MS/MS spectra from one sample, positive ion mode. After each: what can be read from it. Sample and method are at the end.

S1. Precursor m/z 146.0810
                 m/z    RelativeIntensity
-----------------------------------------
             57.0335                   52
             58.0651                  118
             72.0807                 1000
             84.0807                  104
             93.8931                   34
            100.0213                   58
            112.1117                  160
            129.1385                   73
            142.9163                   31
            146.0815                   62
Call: C6H12NO3+; most likely C6H11NO3 as [M+H]+. No structure assigned. Class: Carboxylic acids and derivatives. Retention 14.3 min. Energy setting: 50.
Peak assignments: 146.0815: C6H12NO3+ (precursor); 84.0807: C5H10N+; 72.0807: C4H10N+; 58.0651: C3H8N+; 57.0335: C3H5O+

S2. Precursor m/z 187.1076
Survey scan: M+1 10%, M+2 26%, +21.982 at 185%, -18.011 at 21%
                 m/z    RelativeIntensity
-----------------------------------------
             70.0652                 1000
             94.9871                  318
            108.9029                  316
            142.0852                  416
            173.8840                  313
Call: Composition C8H15N2O3+; not identified further. Retention 14.1 min. Energy setting: 50.
Peak assignments: 142.0852: C7H12NO2+; 70.0652: C4H8N+
Ranked candidates for C8H14N2O3 [M+H]+: Alanyl-proline, CC(N)C(=O)N1CCCC1C(=O)O 0.25; something else 0.75

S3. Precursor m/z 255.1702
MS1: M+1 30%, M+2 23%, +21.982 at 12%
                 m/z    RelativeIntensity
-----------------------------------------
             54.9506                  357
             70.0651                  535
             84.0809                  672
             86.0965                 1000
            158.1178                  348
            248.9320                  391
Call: Composition C13H23N2O3+; not identified further. Retention 14.6 min. Energy setting: 50.
Peak assignments: 158.1178: C8H16NO2+; 86.0965: C5H12N+; 84.0809: C5H10N+; 70.0651: C4H8N+

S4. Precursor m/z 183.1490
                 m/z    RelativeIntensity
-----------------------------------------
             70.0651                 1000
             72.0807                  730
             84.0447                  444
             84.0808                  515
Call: Composition C10H19N2O+; not identified further. Retention 17.7 min. Energy setting: 50.
Peak assignments: 84.0808: C5H10N+; 84.0447: C4H6NO+; 72.0807: C4H10N+; 70.0651: C4H8N+

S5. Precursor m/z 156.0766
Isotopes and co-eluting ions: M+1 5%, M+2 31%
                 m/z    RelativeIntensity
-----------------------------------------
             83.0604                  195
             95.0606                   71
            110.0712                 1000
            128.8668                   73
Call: histidine, NC(Cc1c[nH]cn1)C(=O)O; C6H9N3O2, [M+H]+. No standard was run. Class: Carboxylic acids and derivatives. Retention 14.2 min. Energy setting: 50.
Peak assignments: 110.0712: C5H8N3+ histidine immonium; 95.0606: C5H7N2+; 83.0604: C4H7N2+ (*Cc1c[nH]cn1)
Ranked candidates for C6H9N3O2 [M+H]+: histidine, NC(Cc1c[nH]cn1)C(=O)O 0.94; something else 0.06

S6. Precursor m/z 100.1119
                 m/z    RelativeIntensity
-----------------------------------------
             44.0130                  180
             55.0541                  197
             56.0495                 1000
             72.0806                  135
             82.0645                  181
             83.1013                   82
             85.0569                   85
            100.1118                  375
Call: C6H14N+; most likely C6H13N as [M+H]+. No structure assigned. Retention 16.9 min. Energy setting: 50.
Peak assignments: 100.1118: C6H14N+ (precursor); 72.0806: C4H10N+; 56.0495: C3H6N+; 55.0541: C4H7+
Ranked candidates for C6H13N [M+H]+: Cyclohexylamine, NC1CCCCC1 0.20; 4-Methylpiperidine, CC1CCNCC1 0.08; Hexamethyleneimine, C1CCCNCC1 0.03; something else 0.69

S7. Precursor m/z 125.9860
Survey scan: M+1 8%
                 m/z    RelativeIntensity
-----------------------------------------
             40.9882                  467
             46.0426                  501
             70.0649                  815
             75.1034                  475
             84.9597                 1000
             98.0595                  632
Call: No annotation. Retention 14.3 min. Energy setting: 50.

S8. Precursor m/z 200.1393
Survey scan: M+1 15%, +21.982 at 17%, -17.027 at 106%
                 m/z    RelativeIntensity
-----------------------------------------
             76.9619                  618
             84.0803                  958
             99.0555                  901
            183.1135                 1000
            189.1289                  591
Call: Composition C9H18N3O2+; not identified further. Retention 17.2 min. Energy setting: 50.
Peak assignments: 183.1135: C9H15N2O2+; 99.0555: C4H7N2O+; 84.0803: C5H10N+

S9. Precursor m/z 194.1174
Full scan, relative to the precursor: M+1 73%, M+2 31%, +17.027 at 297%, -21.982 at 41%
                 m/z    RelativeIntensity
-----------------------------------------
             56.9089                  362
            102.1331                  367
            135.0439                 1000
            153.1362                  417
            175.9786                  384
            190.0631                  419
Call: Not annotated. Retention 17.3 min. Energy setting: 50.

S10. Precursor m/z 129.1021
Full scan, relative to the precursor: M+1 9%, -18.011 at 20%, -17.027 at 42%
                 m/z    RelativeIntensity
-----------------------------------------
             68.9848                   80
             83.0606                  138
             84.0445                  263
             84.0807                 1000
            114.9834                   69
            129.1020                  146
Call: Composition C6H13N2O+; not identified further. Retention 17.8 min. Energy setting: 50.
Peak assignments: 129.1020: C6H13N2O+ (precursor); 84.0807: C5H10N+; 84.0445: C4H6NO+; 83.0606: C4H7N2+
Ranked candidates for C6H12N2O [M+H]+: NC1CCCCNC1=O 0.16; something else 0.84

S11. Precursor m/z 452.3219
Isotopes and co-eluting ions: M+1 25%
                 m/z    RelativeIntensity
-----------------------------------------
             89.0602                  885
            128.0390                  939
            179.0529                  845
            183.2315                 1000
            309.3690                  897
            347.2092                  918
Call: Not annotated. Retention 15.0 min. Energy setting: 50.

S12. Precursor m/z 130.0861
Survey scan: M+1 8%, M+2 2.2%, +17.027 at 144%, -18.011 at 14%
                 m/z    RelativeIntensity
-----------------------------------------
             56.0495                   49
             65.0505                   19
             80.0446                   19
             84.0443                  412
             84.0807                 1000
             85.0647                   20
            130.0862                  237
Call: Composition C6H12NO2+; not identified further. Retention 15.8 min. Energy setting: 50.
Peak assignments: 130.0862: C6H12NO2+ (precursor); 84.0807: C5H10N+; 84.0443: C4H6NO+; 56.0495: C3H6N+

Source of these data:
Acquired on: Thermo Orbitrap Exploris 240
Run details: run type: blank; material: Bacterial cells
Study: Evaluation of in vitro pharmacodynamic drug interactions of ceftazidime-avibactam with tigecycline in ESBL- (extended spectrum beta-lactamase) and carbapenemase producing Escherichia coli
